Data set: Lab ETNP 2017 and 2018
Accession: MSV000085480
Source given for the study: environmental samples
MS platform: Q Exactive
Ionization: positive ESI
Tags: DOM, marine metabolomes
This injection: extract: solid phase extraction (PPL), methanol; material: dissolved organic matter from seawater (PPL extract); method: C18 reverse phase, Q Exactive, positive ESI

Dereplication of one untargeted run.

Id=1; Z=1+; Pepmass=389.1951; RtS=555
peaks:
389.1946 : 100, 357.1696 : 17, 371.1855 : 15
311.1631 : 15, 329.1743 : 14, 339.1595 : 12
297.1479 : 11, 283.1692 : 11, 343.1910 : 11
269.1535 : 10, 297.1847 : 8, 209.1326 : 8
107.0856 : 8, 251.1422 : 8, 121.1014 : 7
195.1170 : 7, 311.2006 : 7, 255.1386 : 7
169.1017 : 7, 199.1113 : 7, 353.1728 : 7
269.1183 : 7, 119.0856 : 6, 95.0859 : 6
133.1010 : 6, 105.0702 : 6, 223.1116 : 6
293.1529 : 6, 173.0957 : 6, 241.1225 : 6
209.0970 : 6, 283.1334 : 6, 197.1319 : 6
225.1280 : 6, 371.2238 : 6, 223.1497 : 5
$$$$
The ion is C22H29O6+. Confidence 1.00.
Peak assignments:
- 389.1946 C22H29O6+ (precursor)
- 371.1855 C22H27O5+
- 357.1696 C21H25O5+
- 343.1910 C21H27O4+
- 339.1595 C21H23O4+
- 329.1743 C20H25O4+
- 311.2006 C21H27O2+
- 297.1847 C20H25O2+
- 297.1479 C19H21O3+
- 293.1529 C20H21O2+
- 283.1692 C19H23O2+
- 283.1334 C18H19O3+
- 269.1535 C18H21O2+
- 255.1386 C17H19O2+
- 251.1422 C18H19O+
- 241.1225 C16H17O2+
- 225.1280 C16H17O+
- 223.1116 C16H15O+
- 209.1326 C16H17+
- 209.0970 C15H13O+
- 199.1113 C14H15O+
- 197.1319 C15H17+
- 195.1170 C15H15+
- 173.0957 C12H13O+
- 169.1017 C13H13+
- 133.1010 C10H13+
- 121.1014 C9H13+
- 119.0856 C9H11+
- 107.0856 C8H11+
- 105.0702 C8H9+
- 95.0859 C7H11+

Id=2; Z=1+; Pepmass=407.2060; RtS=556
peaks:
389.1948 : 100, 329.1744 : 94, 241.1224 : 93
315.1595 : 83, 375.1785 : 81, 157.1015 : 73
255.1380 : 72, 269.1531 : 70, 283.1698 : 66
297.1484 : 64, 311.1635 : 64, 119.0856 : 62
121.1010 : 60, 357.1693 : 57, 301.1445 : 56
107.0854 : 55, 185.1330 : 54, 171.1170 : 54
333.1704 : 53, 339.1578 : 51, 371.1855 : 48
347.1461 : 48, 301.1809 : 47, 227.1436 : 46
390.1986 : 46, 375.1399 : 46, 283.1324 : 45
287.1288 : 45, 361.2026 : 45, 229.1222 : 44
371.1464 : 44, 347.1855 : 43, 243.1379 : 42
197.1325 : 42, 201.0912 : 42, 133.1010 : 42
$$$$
No confident match or formula.

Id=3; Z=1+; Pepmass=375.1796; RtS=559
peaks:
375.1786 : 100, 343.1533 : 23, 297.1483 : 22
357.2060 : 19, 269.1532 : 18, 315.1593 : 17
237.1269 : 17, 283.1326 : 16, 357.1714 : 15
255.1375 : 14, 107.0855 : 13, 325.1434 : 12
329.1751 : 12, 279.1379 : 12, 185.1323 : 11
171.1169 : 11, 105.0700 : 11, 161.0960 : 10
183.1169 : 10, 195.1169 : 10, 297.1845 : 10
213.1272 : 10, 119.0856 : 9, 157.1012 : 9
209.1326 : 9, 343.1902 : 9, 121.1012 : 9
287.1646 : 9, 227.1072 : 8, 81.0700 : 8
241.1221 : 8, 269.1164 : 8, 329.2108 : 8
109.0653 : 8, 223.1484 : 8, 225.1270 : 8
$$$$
The ion is C21H27O6+. Confidence 1.00.
Peak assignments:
- 375.1786 C21H27O6+ (precursor)
- 343.1533 C20H23O5+
- 329.1751 C20H25O4+
- 325.1434 C20H21O4+
- 315.1593 C19H23O4+
- 297.1845 C20H25O2+
- 297.1483 C19H21O3+
- 287.1646 C18H23O3+
- 283.1326 C18H19O3+
- 279.1379 C19H19O2+
- 269.1532 C18H21O2+
- 269.1164 C17H17O3+
- 255.1375 C17H19O2+
- 241.1221 C16H17O2+
- 237.1269 C17H17O+
- 227.1072 C15H15O2+
- 225.1270 C16H17O+
- 223.1484 C17H19+
- 213.1272 C15H17O+
- 209.1326 C16H17+
- 195.1169 C15H15+
- 185.1323 C14H17+
- 183.1169 C14H15+
- 171.1169 C13H15+
- 161.0960 C11H13O+
- 157.1012 C12H13+
- 121.1012 C9H13+
- 119.0856 C9H11+
- 109.0653 C7H9O+
- 107.0855 C8H11+
- 105.0700 C8H9+
- 81.0700 C6H9+

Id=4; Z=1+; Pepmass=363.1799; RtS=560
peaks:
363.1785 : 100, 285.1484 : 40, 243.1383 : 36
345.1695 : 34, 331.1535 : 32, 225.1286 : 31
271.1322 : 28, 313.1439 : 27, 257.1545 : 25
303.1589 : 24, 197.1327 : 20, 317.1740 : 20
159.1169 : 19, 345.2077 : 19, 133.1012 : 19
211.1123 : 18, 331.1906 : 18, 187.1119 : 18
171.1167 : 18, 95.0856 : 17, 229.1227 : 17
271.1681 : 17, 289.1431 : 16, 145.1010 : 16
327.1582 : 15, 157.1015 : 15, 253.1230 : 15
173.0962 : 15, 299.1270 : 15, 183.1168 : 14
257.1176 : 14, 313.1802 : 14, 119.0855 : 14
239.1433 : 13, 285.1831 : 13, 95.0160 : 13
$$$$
Likely formula C20H26O6 ([M+H]+, ion C20H27O6+). Confidence 0.81.
Peak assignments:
- 363.1785 C20H27O6+ (precursor)
- 345.1695 C20H25O5+
- 331.1535 C19H23O5+
- 327.1582 C20H23O4+
- 317.1740 C19H25O4+
- 313.1439 C19H21O4+
- 303.1589 C18H23O4+
- 299.1270 C18H19O4+
- 289.1431 C17H21O4+
- 285.1484 C18H21O3+
- 271.1322 C17H19O3+
- 257.1545 C17H21O2+
- 257.1176 C16H17O3+
- 253.1230 C17H17O2+
- 243.1383 C16H19O2+
- 239.1433 C17H19O+
- 229.1227 C15H17O2+
- 211.1123 C15H15O+
- 197.1327 C15H17+
- 187.1119 C13H15O+
- 183.1168 C14H15+
- 173.0962 C12H13O+
- 171.1167 C13H15+
- 159.1169 C12H15+
- 157.1015 C12H13+
- 145.1010 C11H13+
- 133.1012 C10H13+
- 119.0855 C9H11+
- 95.0856 C7H11+

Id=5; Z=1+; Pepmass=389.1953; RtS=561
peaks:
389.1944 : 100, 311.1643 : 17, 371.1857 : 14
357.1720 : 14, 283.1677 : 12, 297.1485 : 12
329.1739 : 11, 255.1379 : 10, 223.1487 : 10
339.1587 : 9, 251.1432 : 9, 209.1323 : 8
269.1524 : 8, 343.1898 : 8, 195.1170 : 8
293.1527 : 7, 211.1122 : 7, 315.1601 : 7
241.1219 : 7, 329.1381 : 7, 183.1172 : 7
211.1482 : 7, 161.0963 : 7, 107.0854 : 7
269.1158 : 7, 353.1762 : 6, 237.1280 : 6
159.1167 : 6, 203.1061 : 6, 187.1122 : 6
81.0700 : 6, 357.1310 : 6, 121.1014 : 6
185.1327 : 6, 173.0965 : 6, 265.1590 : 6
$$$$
The ion is C22H29O6+. Confidence 1.00.
Peak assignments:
- 389.1944 C22H29O6+ (precursor)
- 371.1857 C22H27O5+
- 343.1898 C21H27O4+
- 339.1587 C21H23O4+
- 329.1739 C20H25O4+
- 329.1381 C19H21O5+
- 311.1643 C20H23O3+
- 297.1485 C19H21O3+
- 293.1527 C20H21O2+
- 265.1590 C19H21O+
- 255.1379 C17H19O2+
- 251.1432 C18H19O+
- 241.1219 C16H17O2+
- 237.1280 C17H17O+
- 223.1487 C17H19+
- 211.1482 C16H19+
- 211.1122 C15H15O+
- 209.1323 C16H17+
- 203.1061 C13H15O2+
- 195.1170 C15H15+
- 187.1122 C13H15O+
- 185.1327 C14H17+
- 183.1172 C14H15+
- 173.0965 C12H13O+
- 161.0963 C11H13O+
- 159.1167 C12H15+
- 121.1014 C9H13+
- 107.0854 C8H11+
- 81.0700 C6H9+
